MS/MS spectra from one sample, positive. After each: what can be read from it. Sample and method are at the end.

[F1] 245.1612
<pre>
> 88.0755 / 10 (C4H10NO+)
> 95.0609 / 4 (C5H7N2+)
> 97.0762 / 6 (C5H9N2+)
> 98.0596 / 2 (C5H8NO+)
> 112.0870 / 32 (C5H10N3+)
> 113.0708 / 4 (C5H9N2O+)
> 114.1025 / 9 (C5H12N3+)
> 115.0865 / 20 (C5H11N2O+)
> 116.0703 / 65 (C5H10NO2+)
> 117.0737 / 3
> 130.0974 / 30 (C5H12N3O+)
> 140.1072 / 8 (C8H14NO+)
> 141.0655 / 5 (C6H9N2O2+)
> 141.1381 / 2 (C8H17N2+)
> 142.1228 / 13 (C8H16NO+)
> 158.0925 / 100 (C6H12N3O2+ (loss of C4H9NO))
> 159.0938 / 4
> 167.1178 / 3 (C9H15N2O+ (loss of CH6N2O2))
> 175.1190 / 54 (C6H15N4O2+ (loss of C4H6O))
> 176.1222 / 2
> 182.1284 / 2 (C9H16N3O+ (loss of CH5NO2))
> 185.1283 / 10 (C9H17N2O2+ (loss of CH4N2O))
> 186.1125 / 55 (C9H16NO3+ (loss of CH5N3))
> 187.1152 / 5
> 228.1349 / 12 (C10H18N3O3+ (loss of NH3))
> 245.1615 / 21 (precursor)
</pre>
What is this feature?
Putatively C4:0 N-Acyl Arginine (C10H20N4O3, [M+H]+): C(=O)(CCC)NC(CCCN=C(N)N)C(=O)O. Retention time: 0.8 min.

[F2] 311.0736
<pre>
> 92.0172 / 2 (C2H6NOS+)
> 96.0805 / 4
> 120.0117 / 18 (C3H6NO2S+)
> 120.9953 / 27
> 122.0266 / 19 (C3H8NO2S+)
> 131.9946 / 3
> 136.9725 / 2
> 140.0728 / 4
> 144.0480 / 22 (C6H10NOS+)
> 151.9830 / 18 (C3H6NO2S2+)
> 177.9979 / 3
> 190.0533 / 100 (C7H12NO3S+)
> 191.0548 / 10
> 192.0682 / 7 (C7H14NO3S+)
> 241.0318 / 7
</pre>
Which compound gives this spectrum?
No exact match. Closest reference: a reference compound, CC(NC(CSSCC(N)C(=O)O)C(=O)O)C(=O)O ([M+H]+ 313.0523), shifted by -1.9793 (+CH2 -O). That gives C10H18N2O5S2 ([M+H]+). Treat the relationship as a lead only. Retention time: 0.9 min.

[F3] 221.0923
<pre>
> 94.0636 / 2
> 104.0495 / 3
> 115.0548 / 2
> 130.0652 / 88 (C9H8N+ (loss of C2H5NO3))
> 131.0682 / 10
> 132.0442 / 100 (C8H6NO+ (loss of C3H7NO2))
> 133.0472 / 4
> 157.0759 / 37 (C10H9N2+ (loss of CH2O2 + H2O))
> 158.0603 / 87 (C10H8NO+ (loss of CH5NO2))
> 159.0638 / 10
> 175.0871 / 18 (C10H11N2O+ (loss of CH2O2))
> 176.0901 / 3
</pre>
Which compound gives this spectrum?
Likely formula C11H12N2O3 ([M+H]+, ion C11H13N2O3+). Likely class: Indoles and derivatives. Retention time: 1.0 min.
Candidates for C11H12N2O3 [M+H]+, with the chance of each: Oxindolylalanine, NC(CC1C(=O)Nc2ccccc21)C(=O)O 0.39 | 2-amino-3-(3-hydroxyindol-3-yl)propanoic acid, NC(CC1(O)C=Nc2ccccc21)C(=O)O 0.05 | 2-(3-amino-2-oxo-3,4-dihydro-1H-quinolin-4-yl)acetic acid, NC1C(=O)Nc2ccccc2C1CC(=O)O 0.04 | NC1CC2(O)C(O)c3ccccc3N2C1=O (in silico) 0.03 | not listed 0.49

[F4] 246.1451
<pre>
> 113.0710 / 95 (C5H9N2O+)
> 114.0543 / 19 (C5H8NO2+)
> 114.0733 / 4
> 115.0867 / 8 (C5H11N2O+)
> 116.0692 / 6
> 141.0658 / 4
> 142.0508 / 4
> 159.0768 / 100 (C6H11N2O3+ (loss of C4H9NO))
> 160.0794 / 5
> 229.1174 / 3
</pre>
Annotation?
Likely formula C10H19N3O4 ([M+H]+, ion C10H20N3O4+). Likely class: Carboxylic acids and derivatives. Retention time: 1.2 min.

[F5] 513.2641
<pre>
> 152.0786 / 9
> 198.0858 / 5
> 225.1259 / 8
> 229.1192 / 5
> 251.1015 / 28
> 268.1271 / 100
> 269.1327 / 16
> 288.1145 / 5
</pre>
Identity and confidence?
No confident match or formula. Retention time: 1.3 min.

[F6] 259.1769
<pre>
> 88.0396 / 9 (C3H6NO2+)
> 95.0605 / 3
> 97.0758 / 3
> 98.0608 / 6 (C5H8NO+)
> 112.0866 / 28 (C5H10N3+)
> 113.0602 / 12 (C6H9O2+)
> 114.1027 / 3
> 115.0864 / 10 (C5H11N2O+)
> 127.0850 / 2
> 128.0704 / 3
> 130.0870 / 42 (C6H12NO2+)
> 131.0694 / 3
> 131.0910 / 3
> 140.1071 / 4
> 147.1122 / 2
> 155.0809 / 6 (C7H11N2O2+)
> 172.1082 / 100 (C7H14N3O2+ (loss of C4H9NO))
> 173.1104 / 8
> 182.1289 / 3
> 199.1442 / 7 (C10H19N2O2+ (loss of CH4N2O))
> 200.1280 / 50 (C10H18NO3+ (loss of CH5N3))
> 201.1329 / 4
> 217.1532 / 2
> 242.1509 / 16
> 259.1774 / 21 (precursor)
</pre>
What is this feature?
Likely formula C11H22N4O3 ([M+H]+, ion C11H23N4O3+). Likely class: Carboxylic acids and derivatives. Retention time: 1.6 min.
Candidates for C11H22N4O3 [M+H]+, with the chance of each: CCCC(=O)NC(CCCN=C(N)N)C(=O)OC 0.39 | not listed 0.61

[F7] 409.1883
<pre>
> 132.0833 / 3
> 144.0792 / 8
> 146.0606 / 19 (C9H8NO+)
> 147.0637 / 4
> 159.0918 / 9 (C10H11N2+)
> 170.0594 / 2
> 188.0709 / 100 (C11H10NO2+)
> 189.0747 / 12
> 205.0986 / 11
> 206.1047 / 2
</pre>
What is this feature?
Composition C22H25N4O4+; not identified further. Likely class: Indoles and derivatives. Retention time: 1.8 min.
Candidates for C11H12N2O2 [2M+H]+, with the chance of each: Tryptophan, NC(Cc1c[nH]c2ccccc12)C(=O)O 0.30 | not listed 0.70

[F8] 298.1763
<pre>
> 110.0709 / 100 (C5H8N3+)
> 111.0742 / 9
> 156.0766 / 33 (C6H10N3O2+)
> 180.1146 / 13 (C11H16O2+•)
> 208.1083 / 4 (C10H14N3O2+ (loss of C4H10O2))
> 226.1180 / 3
> 228.1334 / 11 (C10H18N3O3+ (loss of C4H6O))
> 298.1754 / 3 (precursor)
</pre>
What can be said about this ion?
Best ion formula, uncertain: C14H24N3O4+. Likely class: Carboxylic acids and derivatives. Retention time: 1.8 min.

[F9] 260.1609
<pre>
> 86.0599 / 3
> 98.0596 / 4
> 113.0707 / 100 (C5H9N2O+)
> 114.0546 / 13 (C5H8NO2+)
> 114.0736 / 10
> 115.0836 / 5
> 128.0708 / 43 (C6H10NO2+)
> 129.0749 / 2
> 130.0862 / 4 (C6H12NO2+)
> 141.0650 / 2 (C6H9N2O2+)
> 156.0651 / 20 (C7H10NO3+)
> 173.0926 / 100 (C7H13N2O3+ (loss of C4H9NO))
> 174.0929 / 5
> 243.1282 / 2
</pre>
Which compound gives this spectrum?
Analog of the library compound (CCCC(=O)NC(CCCNC(N)=O)C(=O)O); mass difference +14.0157, +CH2. Formula C11H21N3O4, [M+H]+. Suggests one more CH2 (methylated form or homolog). Retention time: 2.6 min.

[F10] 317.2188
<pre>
> 95.0610 / 6 (C5H7N2+)
> 105.0340 / 9 (C7H5O+)
> 112.0861 / 19 (C5H10N3+)
> 113.0702 / 5 (C5H9N2O+)
> 114.1023 / 6 (C5H12N3+)
> 115.0861 / 15 (C5H11N2O+)
> 116.0697 / 32
> 140.1075 / 5 (C8H14NO+)
> 141.0694 / 4
> 149.0624 / 8
> 158.0929 / 100 (C6H12N3O2+)
> 159.0950 / 10
> 167.1150 / 4
> 175.1214 / 4
> 182.1300 / 11
> 185.1295 / 8
> 186.1129 / 42 (C9H16NO3+)
> 187.1122 / 8
> 210.1233 / 9
> 216.1236 / 6 (C10H18NO4+)
> 228.1341 / 15 (C10H18N3O3+ (loss of C4H11NO))
> 229.1397 / 4
> 230.1499 / 21 (C10H20N3O3+ (loss of C4H9NO))
> 231.1495 / 4
> 245.1613 / 10 (C10H21N4O3+ (loss of C4H8O))
> 258.1740 / 9
> 300.1921 / 8 (C14H26N3O4+ (loss of NH3))
> 317.2193 / 64 (precursor)
</pre>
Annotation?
Best ion formula, uncertain: C14H29N4O4+. Likely class: Carboxylic acids and derivatives. Retention time: 2.6 min.

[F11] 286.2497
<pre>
> 100.0758 / 7 (C5H10NO+)
> 112.1121 / 2
> 128.1069 / 100 (C7H14NO+)
> 129.1100 / 8
> 142.1226 / 12 (C8H16NO+)
> 199.1809 / 4
> 286.2495 / 11 (precursor)
</pre>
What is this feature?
Likely formula C15H31N3O2 ([M+H]+, ion C15H32N3O2+). Retention time: 2.9 min.
Candidates for C15H31N3O2 [M+H]+, with the chance of each: CCCC(=O)NCCCCNCCCNC(=O)CCC (in silico) 0.09 | CC(C)C(=O)NCCCCNCCCNC(=O)C(C)C (in silico) 0.06 | not listed 0.85

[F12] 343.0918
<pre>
> 93.0734 / 4
> 145.1032 / 4
> 224.0729 / 24
> 235.0894 / 4
> 236.0727 / 6
> 250.0500 / 17 (C15H8NO3+ (loss of C2H7NO3))
> 251.0814 / 10 (C15H11N2O2+ (loss of C2H4O4))
> 252.0639 / 6
> 253.1025 / 7
> 256.0660 / 5
> 260.0509 / 4
> 261.0656 / 11 (C16H9N2O2+ (loss of CH6O4))
> 263.0806 / 5 (C16H11N2O2+ (loss of CH4O4))
> 268.0600 / 10 (C15H10NO4+ (loss of C2H5NO2))
> 278.0561 / 6
> 279.0767 / 49 (C16H11N2O3+ (loss of CH2O2 + H2O))
> 280.0844 / 8
> 281.0921 / 4 (C16H13N2O3+ (loss of CH2O3))
> 289.0636 / 17
> 290.0637 / 5
> 297.0587 / 8
> 297.0870 / 10 (C16H13N2O4+ (loss of CH2O2))
> 307.0722 / 58 (C17H11N2O4+ (loss of 2 H2O))
> 308.0784 / 12
> 325.0826 / 100 (C17H13N2O5+ (loss of H2O))
> 326.0880 / 15
</pre>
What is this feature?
Likely formula C17H14N2O6 ([M+H]+, ion C17H15N2O6+). Retention time: 3.0 min.

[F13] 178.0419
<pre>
> 115.0539 / 14 (C9H7+ (loss of CH2ClN))
> 116.0611 / 4
> 117.0574 / 7
> 142.0653 / 12 (C10H8N+ (loss of HCl))
> 143.0729 / 100 (C10H9N+•)
> 144.0765 / 11
> 178.0430 / 6 (precursor)
</pre>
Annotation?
Likely formula C10H8ClN ([M+H]+, ion C10H9ClN+). Retention time: 3.1 min.

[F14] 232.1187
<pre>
> 84.0447 / 100 (C4H6NO+)
> 85.0245 / 3
> 85.0485 / 6
> 98.0602 / 16 (C5H8NO+)
> 99.0447 / 4 (C5H7O2+)
> 116.0704 / 48 (C5H10NO2+)
> 117.0722 / 5
> 130.0500 / 51 (C5H8NO3+)
> 131.0493 / 3 (C9H7O+)
> 142.0700 / 3
> 145.0500 / 13 (C6H9O4+ (loss of C4H9NO))
> 162.0764 / 22 (C6H12NO4+ (loss of C4H6O))
</pre>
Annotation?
Putatively aminoadipic-acid-C4:0 (C10H17NO5, [M+H]+): CCCC(=O)NC(CCCC(=O)O)C(=O)O. Retention time: 3.2 min.

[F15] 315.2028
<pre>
> 88.0735 / 8
> 105.0317 / 5
> 112.0864 / 22 (C5H10N3+)
> 113.0705 / 7 (C5H9N2O+)
> 114.1018 / 16 (C5H12N3+)
> 115.0867 / 17 (C5H11N2O+)
> 116.0688 / 35
> 117.0756 / 7
> 121.1007 / 6
> 130.0996 / 10
> 140.1029 / 6
> 142.1224 / 7 (C8H16NO+)
> 149.0610 / 18
> 158.0925 / 93 (C6H12N3O2+)
> 159.0771 / 7 (C6H11N2O3+)
> 175.1196 / 35 (C6H15N4O2+)
> 182.1267 / 9
> 185.1274 / 17 (C9H17N2O2+)
> 186.1124 / 88 (C9H16NO3+)
> 187.1143 / 12
> 203.1403 / 6
> 227.1484 / 8
> 228.1345 / 41 (C10H18N3O3+ (loss of C4H9NO))
> 245.1608 / 100 (C10H21N4O3+ (loss of C4H6O))
> 246.1649 / 15
> 315.2050 / 41 (precursor)
</pre>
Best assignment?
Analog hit: C4:0 N-Acyl Arginine | CCCC(=O)NC(CCCN=C(N)N)C(=O)O | [M+H]+ | delta +70.0419 | +C4H6O. So [M+H]+ of C14H26N4O4. The formula is firmer than the structure. Retention time: 3.2 min.

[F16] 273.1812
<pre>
> 88.0749 / 3 (C4H10NO+)
> 97.0760 / 2 (C5H9N2+)
> 98.0599 / 4 (C5H8NO+)
> 115.0864 / 95 (C5H11N2O+)
> 116.0702 / 84 (C5H10NO2+)
> 117.0735 / 5
> 133.0966 / 14 (C5H13N2O2+)
> 139.1228 / 3
> 140.1068 / 100 (C8H14NO+)
> 141.1096 / 7
> 157.1332 / 10
> 167.1184 / 9 (C9H15N2O+)
> 185.1288 / 13 (C9H17N2O2+ (loss of C4H8O2))
> 186.1126 / 26 (C9H16NO3+ (loss of C4H9NO))
> 203.1392 / 51 (C9H19N2O3+ (loss of C4H6O))
> 204.1421 / 5
</pre>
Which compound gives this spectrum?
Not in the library, but it fragments like Ornithine-C4:0 (CCCC(=O)NC(CCCN)C(=O)O) offset by +70.0419 = +C4H6O. That gives C13H24N2O4 ([M+H]+). The link is tentative. Retention time: 3.4 min.

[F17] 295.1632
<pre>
> 103.0563 / 2
> 144.0770 / 2
> 179.1155 / 61 (C8H16N2NaO+)
> 180.1001 / 73 (C8H15NNaO2+)
> 181.1014 / 8
> 207.1126 / 4 (C11H15N2O2+ (loss of C2H9NaO2))
> 208.0954 / 5 (C9H15NNaO3+ (loss of C4H9NO))
> 225.1207 / 78 (C9H18N2NaO3+ (loss of C4H6O))
> 226.1223 / 7
> 229.0647 / 2
> 231.0830 / 2
> 267.1363 / 2
> 268.1411 / 2
> 277.1502 / 2
> 286.1539 / 4
> 295.1637 / 100 (precursor)
</pre>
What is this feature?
Likely formula C13H24N2O4 ([M+Na]+, ion C13H24N2NaO4+). Likely class: Carboxylic acids and derivatives. Retention time: 3.4 min.

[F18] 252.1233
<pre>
> 91.0542 / 14 (C7H7+ benzyl/tropylium)
> 95.0491 / 4 (C6H7O+)
> 119.0490 / 24 (C8H7O+)
> 120.0515 / 2
> 123.0437 / 30 (C7H7O2+)
> 124.0472 / 2
> 136.0756 / 100 (C8H10NO+ tyrosine immonium)
> 137.0786 / 8
> 147.0441 / 12 (C9H7O2+)
> 165.0547 / 24 (C9H9O3+ (loss of C4H9NO))
> 166.0576 / 2
> 182.0815 / 5 (C9H12NO3+ (loss of C4H6O))
</pre>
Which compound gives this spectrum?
[M+H]+, C13H17NO4, CCCC(=O)NC(Cc1ccc(O)cc1)C(=O)O, Tyr-C4:0 [level 2]. Retention time: 3.5 min.

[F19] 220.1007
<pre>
> 84.0456 / 3
> 85.0291 / 2 (C4H5O2+)
> 87.0265 / 5 (C4H7S+)
> 96.0805 / 17 (C6H10N+)
> 102.0552 / 17 (C4H8NO2+)
> 103.0575 / 3
> 104.0530 / 71 (C4H10NS+)
> 105.0536 / 4
> 106.0496 / 3 (C3H8NO3+)
> 126.0911 / 45 (C7H12NO+ (loss of C2H6O2S))
> 127.0958 / 3
> 133.0317 / 100 (C5H9O2S+ (loss of C4H9NO))
> 134.0362 / 5
> 135.0277 / 2
> 150.0586 / 35 (C5H12NO2S+ (loss of C4H6O))
> 172.0965 / 25 (C8H14NO3+ (loss of CH4S))
</pre>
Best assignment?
Putatively Met-C4:0 (C9H17NO3S, [M+H]+): CCCC(=O)NC(CCSC)C(=O)O. Retention time: 3.6 min.

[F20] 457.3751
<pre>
> 100.0779 / 3
> 141.1373 / 3
> 142.1225 / 71 (C8H16NO+)
> 143.1251 / 6
> 159.1495 / 100 (C8H19N2O+)
> 160.1520 / 9
> 229.1910 / 93 (C12H25N2O2+)
> 230.1956 / 16
</pre>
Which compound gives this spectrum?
Composition C24H49N4O4+; not identified further. Retention time: 3.7 min.

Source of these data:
Mass spectrometer: maXis
Material: synthetic N-acyl amide mixture from C4:0 fatty acid
Method: LC-MS/MS positive mode, maXis Q-ToF
Run type: standard
Dataset: Synthetic mixtures of acyl amides
